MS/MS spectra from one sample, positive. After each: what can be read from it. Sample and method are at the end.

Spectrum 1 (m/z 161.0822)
[79.030:12] <C4H3N2+>
[80.050:4]
[92.050:8] <C6H6N+>
[93.045:67] <C5H5N2+>
[94.041:4]
[95.061:21] <C5H7N2+>
[96.045:27]
[105.070:12]
[107.061:8] <C6H7N2+>
[108.056:8] <C5H6N3+>
[111.056:8]
[113.024:3]
[119.061:20] <C7H7N2+>
[120.056:97] <C6H6N3+>
[121.064:30] <C6H7N3+•>
[133.065:5]
[134.071:19] <C7H8N3+>
[161.082:100] <C8H9N4+ (precursor)>
Result: The ion is C8H9N4+. Observed at 0.3 min.

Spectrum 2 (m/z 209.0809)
[84.961:3]
[91.055:6] <C7H7+>
[93.070:11] <C7H9+>
[103.055:4]
[107.050:4] <C7H7O+>
[121.065:24] <C8H9O+>
[131.049:14] <C9H7O+>
[133.065:5] <C9H9O+>
[134.037:3]
[135.044:10] <C8H7O2+>
[149.060:88] <C9H9O2+>
[159.044:14] <C10H7O2+>
[177.055:100] <C10H9O3+>
[185.928:11]
[191.070:19] <C11H11O3+>
[195.065:36] <C10H11O4+>
[203.938:10]
[209.081:22] <C11H13O4+ (precursor)>
Result: The ion is C11H13O4+. Observed at 0.3 min.

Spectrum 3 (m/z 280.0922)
[86.097:12] <C5H12N+>
[104.107:64] <C5H14NO+ choline>
[221.019:100] <C5H11NaO6P+>
[280.093:43] <C8H20NNaO6P+ (precursor)>
Result: [M+Na]+ of C8H20NO6P: Glycero-3-phosphocholine, C[N+](C)(C)CCOP(=O)([O-])OCC(O)CO. Likely class: Glycerophospholipids. Observed at 0.6 min.
Possible structures for C8H20NO6P [M+Na]+ (probability): Glycero-3-phosphocholine, C[N+](C)(C)CCOP(=O)([O-])OCC(O)CO: 0.98 | none of these: 0.02

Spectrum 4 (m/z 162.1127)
[84.960:14]
[85.029:1] <C4H5O2+>
[100.076:3] <C5H10NO+>
[102.092:2] <C5H12NO+>
[102.971:2]
[103.039:6] <C4H7O3+>
[114.957:1]
[116.972:2]
[117.980:1]
[118.087:20] <C5H12NO2+>
[125.986:1]
[134.036:1]
[143.997:1]
[144.066:1]
[162.113:100] <C7H16NO3+ (precursor)>
Result: Ion C7H16NO3+, likely [M]+ of C7H16NO3; structure open. Observed at 0.6 min.
Possible structures for C7H16NO3 [M]+ (probability): C[N+](C)(C)CC(=O)OCCO (in silico): 0.21 | none of these: 0.79

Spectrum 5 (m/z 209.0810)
[80.949:8]
[82.945:4]
[84.960:9]
[91.055:5] <C7H7+>
[93.070:15] <C7H9+>
[107.050:5] <C7H7O+>
[121.065:24] <C8H9O+>
[131.049:15] <C9H7O+>
[133.065:4] <C9H9O+>
[134.036:4]
[135.044:10] <C8H7O2+>
[149.060:93] <C9H9O2+>
[159.044:10] <C10H7O2+>
[176.973:3]
[177.055:100] <C10H9O3+>
[191.070:18] <C11H11O3+>
[195.066:33] <C10H11O4+>
[209.081:25] <C11H13O4+ (precursor)>
Result: The ion is C11H13O4+. Observed at 0.8 min.

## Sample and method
Sample origin: Stachytarpheta cayennensis
Instrument: Q Exactive
Method: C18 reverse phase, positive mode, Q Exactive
Latitude and longitude as deposited: 21.64 N, 158.07 W
Material: plant
Extract: methanol-water (4:1)
Project: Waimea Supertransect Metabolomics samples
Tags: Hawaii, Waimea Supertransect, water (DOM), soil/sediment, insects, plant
